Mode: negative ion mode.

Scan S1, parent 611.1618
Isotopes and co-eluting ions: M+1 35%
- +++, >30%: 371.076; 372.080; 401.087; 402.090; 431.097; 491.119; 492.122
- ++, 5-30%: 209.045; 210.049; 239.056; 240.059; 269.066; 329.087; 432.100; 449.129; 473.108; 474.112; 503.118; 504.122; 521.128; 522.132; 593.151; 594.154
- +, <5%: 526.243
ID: Likely formula C27H32O16 ([M-H]-, ion C27H31O16-). Retention 34.7 min. Collision energy 35.
Assigned peaks: m/z 209.045 C10H9O5-; m/z 239.056 C11H11O6-; m/z 269.066 C12H13O7-; m/z 329.087 C14H17O9-; m/z 371.076 C19H15O8-; m/z 401.087 C20H17O9-; m/z 431.097 C21H19O10-; m/z 449.129 C18H25O13-; m/z 473.108 C23H21O11-; m/z 491.119 C23H23O12-; m/z 503.118 C24H23O12-; m/z 521.128 C24H25O13-; m/z 593.151 C27H29O15-

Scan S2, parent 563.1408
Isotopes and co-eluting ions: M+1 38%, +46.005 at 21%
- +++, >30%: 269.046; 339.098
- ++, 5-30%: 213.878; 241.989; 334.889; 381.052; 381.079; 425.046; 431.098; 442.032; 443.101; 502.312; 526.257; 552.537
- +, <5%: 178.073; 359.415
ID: The ion is C26H27O14-. Retention 63.8 min. Collision energy 35.
Possible structures for C26H28O14 [M-H]- (probability): 6% Apiin, O=c1cc(-c2ccc(O)cc2)oc2cc(OC3OC(CO)C(O)C(O)C3OC3OCC(O)(CO)C3O)cc(O)c12; 4% O=c1cc(-c2ccc(O)cc2)oc2cc(OC3OC(CO)C(OC4OCC(O)(CO)C4O)C(O)C3O)cc(O)c12; 4% O=c1cc(OC2OC(CO)C(O)C(O)C2OC2OCC(O)(CO)C2O)cc2oc(-c3ccc(O)cc3)cc(O)c1-2; 86% not listed
Assigned peaks: m/z 269.046 C15H9O5-; m/z 431.098 C21H19O10-

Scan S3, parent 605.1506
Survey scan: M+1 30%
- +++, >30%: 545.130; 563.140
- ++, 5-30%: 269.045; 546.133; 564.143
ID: The ion is C28H29O15-. Class: Flavonoids. Retention 47.7 min. Collision energy 35.
Assigned peaks: m/z 269.045 C15H9O5-; m/z 545.130 C26H25O13-; m/z 563.140 C26H27O14-

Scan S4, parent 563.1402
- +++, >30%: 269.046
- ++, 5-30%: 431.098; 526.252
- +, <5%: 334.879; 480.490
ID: Likely formula C26H28O14 ([M-H]-, ion C26H27O14-). Retention 65.2 min. Collision energy 35.
Possible structures for C26H28O14 [M-H]- (probability): 9% Apiin, O=c1cc(-c2ccc(O)cc2)oc2cc(OC3OC(CO)C(O)C(O)C3OC3OCC(O)(CO)C3O)cc(O)c12; 3% O=c1cc(-c2ccc(OC3OC(CO)C(OC4OC(CO)C(O)C4O)C(O)C3O)cc2)oc2cc(O)cc(O)c12; 3% O=c1cc(OC2OC(CO)C(O)C(O)C2OC2OCC(O)(CO)C2O)cc2oc(-c3ccc(O)cc3)cc(O)c1-2; 85% not listed
Assigned peaks: m/z 269.046 C15H9O5-; m/z 431.098 C21H19O10-

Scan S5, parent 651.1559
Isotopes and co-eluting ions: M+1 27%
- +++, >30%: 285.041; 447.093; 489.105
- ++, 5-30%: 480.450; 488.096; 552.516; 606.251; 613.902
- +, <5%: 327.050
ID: Likely formula C29H32O17 ([M-H]-, ion C29H31O17-). Class: Flavonoids. Retention 39.9 min. Collision energy 35.
Assigned peaks: m/z 285.041 C15H9O6-; m/z 327.050 C17H11O7-; m/z 447.093 C21H19O11-; m/z 489.105 C23H21O12-

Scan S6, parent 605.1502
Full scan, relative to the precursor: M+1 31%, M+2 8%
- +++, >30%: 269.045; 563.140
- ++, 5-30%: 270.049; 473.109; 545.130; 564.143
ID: The ion is C28H29O15-. Retention 48.6 min. Collision energy 35.
Assigned peaks: m/z 269.045 C15H9O5-; m/z 473.109 C23H21O11-; m/z 545.130 C26H25O13-; m/z 563.140 C26H27O14-

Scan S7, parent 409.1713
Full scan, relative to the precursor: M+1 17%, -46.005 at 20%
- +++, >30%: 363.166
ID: Tentative composition C17H29O11-. Retention 25.4 min. Collision energy 35.
Assigned peaks: m/z 363.166 C16H27O9-

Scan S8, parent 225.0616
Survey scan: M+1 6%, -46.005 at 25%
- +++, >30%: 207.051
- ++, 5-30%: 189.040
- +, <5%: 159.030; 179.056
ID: The ion is C7H13O8-. Retention 12.4 min. Collision energy 35.
Assigned peaks: m/z 159.030 C6H7O5-; m/z 179.056 C6H11O6-; m/z 189.040 C7H9O6-; m/z 207.051 C7H11O7-

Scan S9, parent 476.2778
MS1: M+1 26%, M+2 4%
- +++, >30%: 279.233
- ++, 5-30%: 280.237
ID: Likely formula C23H44NO7P ([M-H]-, ion C23H43NO7P-). Class: Glycerophospholipids. Retention 79.8 min. Collision energy 35.
Assigned peaks: m/z 279.233 C18H31O2-

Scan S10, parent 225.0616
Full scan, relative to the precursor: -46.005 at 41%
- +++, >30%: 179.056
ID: The ion is C7H13O8-. Retention 17.4 min. Collision energy 35.
Assigned peaks: m/z 179.056 C6H11O6-

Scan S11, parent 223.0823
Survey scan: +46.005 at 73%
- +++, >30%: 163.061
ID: The ion is C8H15O7-. Retention 8.0 min. Collision energy 35.
Assigned peaks: m/z 163.061 C6H11O5-

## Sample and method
Listed for the study as a whole: Petroselinum crispum, blank sample
Mass spectrometer: LTQ-FT (Thermo Fisher Scientific)
Sample metadata: treatment: greenhouse grown; tissue: shoot; organism: Petroselinum crispum; cultivar: Paramount
Title: LC-MS analysis of parsley
